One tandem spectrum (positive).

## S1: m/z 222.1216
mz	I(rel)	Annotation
129.101	9999	C6H13N2O+ loss of C5H3NO
222.122	4314	precursor
94.028	2639	C5H4NO+
165.101	1997	C9H13N2O+ loss of C2H3NO
163.085	1850	C9H11N2O+ loss of C2H5NO
177.100	1673	C10H13N2O+ loss of CH3NO
205.095	1573	C11H13N2O2+ loss of NH3
151.049	1566	C7H7N2O2+ loss of C4H9N
191.079	1496	C10H11N2O2+ loss of CH5N
84.080	1361	C5H10N+
205.131	1289
123.054	1101	C6H7N2O+ loss of C5H9NO
155.080	889	C7H11N2O2+ loss of C4H5N
108.043	846	C6H6NO+
-> Tentative composition C11H16N3O2+. Estimated probability 0.80. tR 109 s.

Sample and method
Organism: Homo sapiens
Mass spectrometer: Q Exactive
Study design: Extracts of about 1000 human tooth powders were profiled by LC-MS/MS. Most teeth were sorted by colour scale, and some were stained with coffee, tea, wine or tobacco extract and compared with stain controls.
Clinical group: no disease reported
Material: tooth powder
Method: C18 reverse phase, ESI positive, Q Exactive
Extract: methanol-water (1:1)
Data set: phase2 1000 teeth
Tags: Teeth, Stains
